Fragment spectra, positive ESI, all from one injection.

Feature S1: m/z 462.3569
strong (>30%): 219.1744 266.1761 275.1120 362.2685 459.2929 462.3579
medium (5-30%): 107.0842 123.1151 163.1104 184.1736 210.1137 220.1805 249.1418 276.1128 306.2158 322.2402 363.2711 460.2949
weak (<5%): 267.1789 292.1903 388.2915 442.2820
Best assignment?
Likely formula C28H47NO4 ([M+H]+, ion C28H48NO4+). Retention 5.0 min.
Structure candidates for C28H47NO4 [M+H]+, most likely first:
  CC(C)(C)c1cc(CCC(=O)OCCN2C(C)(C)CC(O)CC2(C)C)cc(C(C)(C)C)c1O (in silico) (16%)
  CCCCc1cc(CCC(=O)OCCN2C(C)(C)CC(O)CC2(C)C)cc(CCCC)c1O (15%)
  other (69%)
Peaks:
  m/z 462.3579 C28H48NO4+ precursor
  m/z 362.2685 C22H36NO3+ (loss of C6H12O)
  m/z 322.2402 C19H32NO3+ (loss of C9H16O)
  m/z 292.1903 C17H26NO3+ (loss of C11H22O)
  m/z 266.1761 C15H24NO3+ (loss of C13H24O)
  m/z 219.1744 C15H23O+
  m/z 210.1137 C11H16NO3+

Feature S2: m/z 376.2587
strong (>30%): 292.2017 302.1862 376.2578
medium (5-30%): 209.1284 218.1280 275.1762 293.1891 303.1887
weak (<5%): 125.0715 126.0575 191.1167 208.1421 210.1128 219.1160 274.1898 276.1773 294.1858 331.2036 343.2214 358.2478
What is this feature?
Ion formula C21H34N3O3+; adduct and structure open. Class: Benzene and substituted derivatives. Retention 5.2 min.
Peaks:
  m/z 376.2578 C21H34N3O3+ precursor
  m/z 358.2478 C21H32N3O2+ (loss of H2O)
  m/z 302.1862 C17H24N3O2+ (loss of C4H10O)
  m/z 294.1858 C20H24NO+ (loss of CH10N2O2)
  m/z 292.2017 C16H26N3O2+ (loss of C5H8O)
  m/z 275.1762 C16H23N2O2+ (loss of C5H11NO)
  m/z 218.1280 C12H16N3O+ (loss of C9H18O2)
  m/z 210.1128 C11H16NO3+ (loss of C10H18N2)
  m/z 209.1284 C11H17N2O2+ (loss of C10H17NO)
  m/z 125.0715 C6H9N2O+

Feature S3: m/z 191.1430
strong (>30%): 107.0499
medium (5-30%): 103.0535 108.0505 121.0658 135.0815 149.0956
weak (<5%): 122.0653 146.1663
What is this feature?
Ion formula C13H19O+; adduct and structure open. Retention 5.2 min.
Peaks:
  m/z 149.0956 C10H13O+ (loss of C3H6)
  m/z 135.0815 C9H11O+ (loss of C4H8)
  m/z 121.0658 C8H9O+ (loss of C5H10)
  m/z 107.0499 C7H7O+ (loss of C6H12)
  m/z 103.0535 C8H7+ (loss of C5H12O)

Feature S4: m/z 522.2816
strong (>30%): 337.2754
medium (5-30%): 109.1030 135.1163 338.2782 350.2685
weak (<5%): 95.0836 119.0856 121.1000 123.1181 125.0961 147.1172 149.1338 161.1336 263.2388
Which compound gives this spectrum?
Ion formula C24H45NO9P+; adduct and structure open. Class: Glycerophospholipids. Retention 5.6 min.
Peaks:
  m/z 350.2685 C21H36NO3+ (loss of C3H9O6P)
  m/z 337.2754 C21H37O3+ (loss of C3H8NO6P)
  m/z 263.2388 C18H31O+
  m/z 161.1336 C12H17+
  m/z 135.1163 C10H15+

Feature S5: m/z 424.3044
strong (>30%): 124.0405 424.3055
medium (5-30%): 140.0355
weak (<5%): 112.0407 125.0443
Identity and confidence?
Ion formula C24H42NO5+; adduct and structure open. Retention 5.9 min.
Peaks:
  m/z 424.3055 C24H42NO5+ precursor
  m/z 140.0355 C6H6NO3+
  m/z 124.0405 C6H6NO2+

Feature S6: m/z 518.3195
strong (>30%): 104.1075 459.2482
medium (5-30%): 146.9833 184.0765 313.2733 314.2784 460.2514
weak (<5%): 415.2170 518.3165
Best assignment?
Lipid LPC 16:0 (C24H50NO7P, [M+Na]+); chains and positions are not fixed. Retention 6.0 min.
Peaks:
  m/z 459.2482 C21H41NaO7P+ (loss of C3H9N)
  m/z 313.2733 C19H37O3+
  m/z 184.0765 C12H10NO+
  m/z 104.1075 C5H14NO+

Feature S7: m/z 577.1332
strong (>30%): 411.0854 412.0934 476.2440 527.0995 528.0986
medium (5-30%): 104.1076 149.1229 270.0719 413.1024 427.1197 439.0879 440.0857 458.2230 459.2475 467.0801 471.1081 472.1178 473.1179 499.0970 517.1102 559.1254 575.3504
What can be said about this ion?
Likely formula C30H24O12 ([M+H]+, ion C30H25O12+). Retention 6.0 min.
Structure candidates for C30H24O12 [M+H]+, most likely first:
  Remisporine B, COC(=O)C1(O)OC2(C(=O)OC)c3c(oc4cc(C)cc(O)c4c3=O)C3c4c(oc5cc(C)cc(O)c5c4=O)CC1C32 (47%)
  COC1=C(C2C(=O)c3c(O)cc4c(c3C(=O)C2OC)C(=O)OC(C)C4)C(=O)c2c(O)cc3c(c2C1=O)C(=O)OC(C)C3 (3%)
  other (50%)
Peaks:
  m/z 559.1254 C30H23O11+ (loss of H2O)
  m/z 527.0995 C29H19O10+ (loss of CH6O2)
  m/z 472.1178 C27H20O8+•
  m/z 471.1081 C27H19O8+ (loss of C3H6O4)
  m/z 467.0801 C27H15O8+ (loss of C3H10O4)
  m/z 439.0879 C19H19O12+ (loss of C11H6)
  m/z 427.1197 C26H19O6+ (loss of C4H6O6)
  m/z 413.1024 C25H17O6+ (loss of C5H8O6)
  m/z 412.0934 C25H16O6+•
  m/z 411.0854 C25H15O6+ (loss of C5H10O6)

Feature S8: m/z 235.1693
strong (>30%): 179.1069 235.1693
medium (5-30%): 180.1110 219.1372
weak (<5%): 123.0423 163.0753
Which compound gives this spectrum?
C15H22O2, seen as [M+H]+; assigned to 3,5-Ditert-butyl-4-hydroxybenzaldehyde, CC(C)(C)c1cc(C=O)cc(C(C)(C)C)c1O. Retention 6.1 min.
Structure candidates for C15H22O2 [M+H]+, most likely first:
  3,5-Ditert-butyl-4-hydroxybenzaldehyde, CC(C)(C)c1cc(C=O)cc(C(C)(C)C)c1O (91%)
  3,5-Di-tert-butylsalicylaldehyde, CC(C)(C)c1cc(C=O)c(O)c(C(C)(C)C)c1 (5%)
  other (4%)
Peaks:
  m/z 235.1693 C15H23O2+ precursor
  m/z 219.1372 C14H19O2+ (loss of CH4)
  m/z 179.1069 C11H15O2+ (loss of C4H8)

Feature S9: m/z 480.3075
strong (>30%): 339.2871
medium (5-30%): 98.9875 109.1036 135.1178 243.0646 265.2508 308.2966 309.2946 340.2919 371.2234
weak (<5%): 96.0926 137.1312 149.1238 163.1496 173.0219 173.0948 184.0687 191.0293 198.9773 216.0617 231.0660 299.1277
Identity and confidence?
lysophosphatidylethanolamine; LPE 18:1; C23H46NO7P; [M+H]+. Retention 6.1 min.
Peaks:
  m/z 308.2966 C20H38NO+ (loss of C3H9O6P)
  m/z 173.0219 C3H10O6P+
  m/z 163.1496 C12H19+
  m/z 135.1178 C10H15+

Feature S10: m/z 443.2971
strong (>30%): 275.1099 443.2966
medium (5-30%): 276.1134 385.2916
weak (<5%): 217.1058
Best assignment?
Likely formula C22H44O7 ([M+Na]+, ion C22H44NaO7+). Retention 6.4 min.
Structure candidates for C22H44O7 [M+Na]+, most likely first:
  3,6,9,12,15-Pentaoxaheptacosanoicacid, CCCCCCCCCCCCOCCOCCOCCOCCOCC(=O)O (30%)
  CCCCCCCCCCCCOC(=O)COCCOCCOCCOCCO (in silico) (6%)
  other (64%)
Peaks:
  m/z 443.2966 C22H44NaO7+ precursor
  m/z 385.2916 C20H42NaO5+ (loss of C2H2O2)
  m/z 275.1099 C10H20NaO7+ (loss of C12H24)
  m/z 217.1058 C8H18NaO5+

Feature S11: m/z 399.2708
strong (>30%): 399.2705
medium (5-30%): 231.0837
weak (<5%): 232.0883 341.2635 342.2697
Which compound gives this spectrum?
Likely formula C20H40O6 ([M+Na]+, ion C20H40NaO6+). Retention 6.4 min.
Structure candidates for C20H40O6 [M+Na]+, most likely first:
  2-[2-[2-(2-dodecoxyethoxy)ethoxy]ethoxy]acetic acid, CCCCCCCCCCCCOCCOCCOCCOCC(=O)O (12%)
  other (88%)
Peaks:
  m/z 399.2705 C20H40NaO6+ precursor
  m/z 231.0837 C8H16NaO6+ (loss of C12H24)

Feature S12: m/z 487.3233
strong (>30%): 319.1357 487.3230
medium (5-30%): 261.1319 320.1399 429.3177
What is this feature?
Likely formula C24H48O8 ([M+Na]+, ion C24H48NaO8+). Retention 6.5 min.
Structure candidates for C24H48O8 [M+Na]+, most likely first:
  3,6,9,12,15,18-Hexaoxatriacontanoic acid, CCCCCCCCCCCCOCCOCCOCCOCCOCCOCC(=O)O (12%)
  CCCCCCCCCCCCOC(=O)COCCOCCOCCOCCOCCO (in silico) (5%)
  other (83%)
Peaks:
  m/z 487.3230 C24H48NaO8+ precursor
  m/z 429.3177 C22H46NaO6+ (loss of C2H2O2)
  m/z 319.1357 C12H24NaO8+ (loss of C12H24)
  m/z 261.1319 C10H22NaO6+

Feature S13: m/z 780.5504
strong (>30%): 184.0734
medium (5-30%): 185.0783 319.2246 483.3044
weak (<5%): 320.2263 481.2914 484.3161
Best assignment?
Fragments are those of a phosphatidylcholine. Mass fits PC 36:5, C44H78NO8P, as [M+H]+. Sum composition; the individual chains are not resolved. Retention 6.5 min.
Peaks:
  m/z 184.0734 C5H15NO4P+

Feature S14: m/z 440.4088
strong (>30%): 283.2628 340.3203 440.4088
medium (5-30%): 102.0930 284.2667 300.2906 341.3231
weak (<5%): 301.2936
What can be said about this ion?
Likely formula C27H53NO3 ([M+H]+, ion C27H54NO3+). Retention 6.7 min.
Structure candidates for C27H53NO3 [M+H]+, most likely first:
  CCCCCCCCCCCCCCCC(=O)OCCN1C(C)(C)CC(O)CC1(C)C (in silico) (20%)
  other (80%)
Peaks:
  m/z 440.4088 C27H54NO3+ precursor
  m/z 340.3203 C21H42NO2+ (loss of C6H12O)
  m/z 300.2906 C18H38NO2+ (loss of C9H16O)
  m/z 283.2628 C18H35O2+ (loss of C9H19NO)

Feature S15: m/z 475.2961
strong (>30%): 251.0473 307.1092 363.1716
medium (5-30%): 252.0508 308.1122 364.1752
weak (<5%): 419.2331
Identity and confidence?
Likely formula C28H43O4P ([M+H]+, ion C28H44O4P+). Retention 7.0 min.
Structure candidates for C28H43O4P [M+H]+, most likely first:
  bis(2,4-ditert-butylphenyl) hydrogen phosphate, CC(C)(C)c1ccc(OP(=O)(O)Oc2ccc(C(C)(C)C)cc2C(C)(C)C)c(C(C)(C)C)c1 (30%)
  bis(2,6-ditert-butylphenyl) hydrogen phosphate, CC(C)(C)c1cccc(C(C)(C)C)c1OP(=O)(O)Oc1c(C(C)(C)C)cccc1C(C)(C)C (7%)
  CC(C)(C)CC(C)(C)c1ccc(OP(=O)(O)Oc2ccc(C(C)(C)CC(C)(C)C)cc2)cc1 (4%)
  bis(3,5-ditert-butylphenyl) hydrogen phosphate, CC(C)(C)c1cc(OP(=O)(O)Oc2cc(C(C)(C)C)cc(C(C)(C)C)c2)cc(C(C)(C)C)c1 (3%)
  other (56%)
Peaks:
  m/z 363.1716 C20H28O4P+ (loss of C8H16)
  m/z 307.1092 C16H20O4P+ (loss of C12H24)
  m/z 251.0473 C12H12O4P+

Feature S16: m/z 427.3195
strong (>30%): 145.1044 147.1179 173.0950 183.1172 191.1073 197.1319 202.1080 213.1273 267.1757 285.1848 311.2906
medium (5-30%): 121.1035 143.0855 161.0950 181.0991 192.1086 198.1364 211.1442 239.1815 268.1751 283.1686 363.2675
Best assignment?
Ion formula C28H43O3+; adduct and structure open. Class: Steroids and steroid derivatives. Retention 7.1 min.
Peaks:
  m/z 363.2675 C26H35O+ (loss of C2H8O2)
  m/z 285.1848 C19H25O2+ (loss of C9H18O)
  m/z 283.1686 C19H23O2+ (loss of C9H20O)
  m/z 267.1757 C19H23O+ (loss of C9H20O2)
  m/z 239.1815 C18H23+ (loss of C10H20O3)
  m/z 213.1273 C15H17O+
  m/z 197.1319 C15H17+
  m/z 191.1073 C12H15O2+
  m/z 183.1172 C14H15+
  m/z 147.1179 C11H15+
  m/z 143.0855 C11H11+

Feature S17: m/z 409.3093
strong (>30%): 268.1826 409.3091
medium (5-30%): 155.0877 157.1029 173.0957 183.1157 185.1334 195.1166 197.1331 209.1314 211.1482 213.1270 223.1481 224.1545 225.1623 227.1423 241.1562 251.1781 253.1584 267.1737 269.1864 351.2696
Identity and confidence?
Best ion formula, uncertain: C28H41O2+. Retention 7.1 min.
Peaks:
  m/z 409.3091 C28H41O2+ precursor
  m/z 351.2696 C25H35O+ (loss of C3H6O)
  m/z 268.1826 C19H24O+•
  m/z 267.1737 C19H23O+ (loss of C9H18O)
  m/z 253.1584 C18H21O+ (loss of C10H20O)
  m/z 227.1423 C16H19O+ (loss of C12H22O)
  m/z 223.1481 C17H19+ (loss of C11H22O2)
  m/z 213.1270 C15H17O+ (loss of C13H24O)
  m/z 211.1482 C16H19+ (loss of C12H22O2)
  m/z 197.1331 C15H17+
  m/z 195.1166 C15H15+
  m/z 185.1334 C14H17+
  m/z 173.0957 C12H13O+

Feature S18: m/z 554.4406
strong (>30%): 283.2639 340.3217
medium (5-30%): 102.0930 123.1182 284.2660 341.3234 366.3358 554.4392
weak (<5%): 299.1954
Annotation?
Ion formula C32H60NO6+; adduct and structure open. Retention 7.2 min.
Peaks:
  m/z 554.4392 C32H60NO6+ precursor
  m/z 366.3358 C23H44NO2+ (loss of C9H16O4)
  m/z 340.3217 C21H42NO2+
  m/z 283.2639 C18H35O2+
  m/z 123.1182 C9H15+

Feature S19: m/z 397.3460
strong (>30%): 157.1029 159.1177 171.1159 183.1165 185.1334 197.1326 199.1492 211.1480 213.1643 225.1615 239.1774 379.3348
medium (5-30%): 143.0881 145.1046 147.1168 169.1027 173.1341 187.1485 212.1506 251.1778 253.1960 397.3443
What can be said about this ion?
Ion formula C28H45O+; adduct and structure open. Retention 7.4 min.
Peaks:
  m/z 397.3443 C28H45O+ precursor
  m/z 379.3348 C28H43+ (loss of H2O)
  m/z 253.1960 C19H25+ (loss of C9H20O)
  m/z 213.1643 C16H21+ (loss of C12H24O)
  m/z 211.1480 C16H19+ (loss of C12H26O)
  m/z 199.1492 C15H19+ (loss of C13H26O)
  m/z 197.1326 C15H17+
  m/z 187.1485 C14H19+
  m/z 185.1334 C14H17+
  m/z 183.1165 C14H15+
  m/z 173.1341 C13H17+
  m/z 169.1027 C13H13+
  m/z 159.1177 C12H15+
  m/z 147.1168 C11H15+

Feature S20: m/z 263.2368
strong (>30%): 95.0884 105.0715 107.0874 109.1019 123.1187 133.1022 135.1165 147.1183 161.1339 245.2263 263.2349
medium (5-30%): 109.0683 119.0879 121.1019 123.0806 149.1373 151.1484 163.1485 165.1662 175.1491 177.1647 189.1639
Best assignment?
Ion formula C18H31O+; adduct and structure open. Retention 7.4 min.
Peaks:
  m/z 263.2349 C18H31O+ precursor
  m/z 245.2263 C18H29+ (loss of H2O)
  m/z 189.1639 C14H21+ (loss of C4H10O)
  m/z 177.1647 C13H21+ (loss of C5H10O)
  m/z 175.1491 C13H19+ (loss of C5H12O)
  m/z 163.1485 C12H19+ (loss of C6H12O)
  m/z 161.1339 C12H17+ (loss of C6H14O)
  m/z 151.1484 C11H19+ (loss of C7H12O)
  m/z 147.1183 C11H15+ (loss of C7H16O)
  m/z 135.1165 C10H15+ (loss of C8H16O)
  m/z 133.1022 C10H13+ (loss of C8H18O)
  m/z 123.0806 C8H11O+ (loss of C10H20)
  m/z 121.1019 C9H13+ (loss of C9H18O)
  m/z 109.1019 C8H13+ (loss of C10H18O)

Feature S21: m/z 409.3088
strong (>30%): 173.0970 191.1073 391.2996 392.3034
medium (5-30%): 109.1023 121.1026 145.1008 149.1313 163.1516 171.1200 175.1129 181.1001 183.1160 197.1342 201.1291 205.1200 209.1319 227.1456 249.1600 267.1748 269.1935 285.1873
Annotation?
Ion formula C28H41O2+; adduct and structure open. Retention 8.0 min.
Peaks:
  m/z 391.2996 C28H39O+ (loss of H2O)
  m/z 285.1873 C19H25O2+ (loss of C9H16)
  m/z 267.1748 C19H23O+ (loss of C9H18O)
  m/z 209.1319 C16H17+
  m/z 201.1291 C14H17O+
  m/z 197.1342 C15H17+
  m/z 191.1073 C12H15O2+
  m/z 183.1160 C14H15+
  m/z 175.1129 C12H15O+
  m/z 173.0970 C12H13O+
  m/z 145.1008 C11H13+
  m/z 121.1026 C9H13+
  m/z 109.1023 C8H13+

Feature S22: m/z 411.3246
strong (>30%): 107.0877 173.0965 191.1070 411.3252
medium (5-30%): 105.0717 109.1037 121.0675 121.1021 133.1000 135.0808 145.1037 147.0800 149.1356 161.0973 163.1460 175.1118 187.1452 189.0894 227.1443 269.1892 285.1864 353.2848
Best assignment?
Ion formula C28H43O2+; adduct and structure open. Retention 8.0 min.
Structure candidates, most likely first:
  C=C(C=CC(C)C1CCC2C3C(=O)C=C4CC(O)CCC4(C)C3CCC12C)C(C)C as [M+H]+ (in silico) (6%)
  Ergosterol peroxide, CC(C)C(C)C=CC(C)C1CCC2C1(C)CCC1C23C=CC2(CC(O)CCC12C)OO3 as [M+H-H2O]+ (5%)
  other (89%)
Peaks:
  m/z 411.3252 C28H43O2+ precursor
  m/z 353.2848 C25H37O+ (loss of C3H6O)
  m/z 285.1864 C19H25O2+ (loss of C9H18)
  m/z 269.1892 C19H25O+ (loss of C9H18O)
  m/z 227.1443 C16H19O+ (loss of C12H24O)
  m/z 191.1070 C12H15O2+
  m/z 175.1118 C12H15O+
  m/z 173.0965 C12H13O+
  m/z 161.0973 C11H13O+
  m/z 147.0800 C10H11O+
  m/z 135.0808 C9H11O+
  m/z 121.1021 C9H13+

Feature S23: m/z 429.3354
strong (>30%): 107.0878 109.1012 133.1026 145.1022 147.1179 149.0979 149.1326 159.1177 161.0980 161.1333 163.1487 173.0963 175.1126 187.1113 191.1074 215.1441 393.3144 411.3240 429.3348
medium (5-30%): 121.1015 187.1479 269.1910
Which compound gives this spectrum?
Likely formula C28H44O3 ([M+H]+, ion C28H45O3+). Retention 8.1 min.
Structure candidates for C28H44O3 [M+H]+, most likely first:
  Ergosterol peroxide, CC(C)C(C)C=CC(C)C1CCC2C1(C)CCC1C23C=CC2(CC(O)CCC12C)OO3 (30%)
  CC(C)CC=CC(C)C1CCC2C1(C)CCC1C23C=CC2(CC(C)(O)CCC12C)OO3 (9%)
  CC(C)C(C)C=CC(C)C1CCC2(C)C1CCC1C3(C)CCC(O)CC34C=CC12OO4 (4%)
  other (57%)
Peaks:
  m/z 429.3348 C28H45O3+ precursor
  m/z 411.3240 C28H43O2+ (loss of H2O)
  m/z 393.3144 C28H41O+ (loss of 2 H2O)
  m/z 269.1910 C19H25O+ (loss of C9H20O2)
  m/z 215.1441 C15H19O+
  m/z 191.1074 C12H15O2+
  m/z 187.1479 C14H19+
  m/z 187.1113 C13H15O+
  m/z 175.1126 C12H15O+
  m/z 173.0963 C12H13O+
  m/z 163.1487 C12H19+
  m/z 161.1333 C12H17+
  m/z 159.1177 C12H15+
  m/z 149.1326 C11H17+
  m/z 147.1179 C11H15+
  m/z 145.1022 C11H13+
  m/z 133.1026 C10H13+
  m/z 121.1015 C9H13+
  m/z 109.1012 C8H13+

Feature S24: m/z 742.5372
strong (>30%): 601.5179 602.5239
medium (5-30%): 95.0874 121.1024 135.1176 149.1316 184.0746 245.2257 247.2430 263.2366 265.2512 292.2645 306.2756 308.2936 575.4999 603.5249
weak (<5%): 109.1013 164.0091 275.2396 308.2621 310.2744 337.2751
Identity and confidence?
Ion formula C41H77NO8P+; adduct and structure open. Retention 8.2 min.
Peaks:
  m/z 601.5179 C39H69O4+ (loss of C2H8NO4P)
  m/z 337.2751 C21H37O3+
  m/z 310.2744 C19H36NO2+
  m/z 308.2936 C20H38NO+
  m/z 292.2645 C19H34NO+
  m/z 263.2366 C18H31O+
  m/z 247.2430 C18H31+
  m/z 245.2257 C18H29+
  m/z 184.0746 C5H15NO4P+
  m/z 135.1176 C10H15+
  m/z 121.1024 C9H13+

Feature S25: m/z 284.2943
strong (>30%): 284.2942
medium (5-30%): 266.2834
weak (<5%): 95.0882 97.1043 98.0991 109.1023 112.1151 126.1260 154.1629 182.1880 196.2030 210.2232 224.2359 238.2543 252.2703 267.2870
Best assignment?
Likely formula C18H37NO ([M+H]+, ion C18H38NO+). Retention 8.5 min.
Structure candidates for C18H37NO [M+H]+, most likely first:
  N-octadecylidenehydroxylamine, CCCCCCCCCCCCCCCCCC=NO (32%)
  N-octadecan-2-ylidenehydroxylamine, CCCCCCCCCCCCCCCCC(C)=NO (13%)
  other (55%)
Peaks:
  m/z 284.2942 C18H38NO+ precursor
  m/z 266.2834 C18H36N+ (loss of H2O)
  m/z 238.2543 C16H32N+ (loss of C2H6O)
  m/z 210.2232 C14H28N+ (loss of C4H10O)

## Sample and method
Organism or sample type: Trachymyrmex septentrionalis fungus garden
Mass spectrometer: maXis
Sample metadata: method: C18 reversed phase, ESI positive, maXis Q-TOF; material: ant trash material; extract: dichloromethane:methanol 2:1
Dataset: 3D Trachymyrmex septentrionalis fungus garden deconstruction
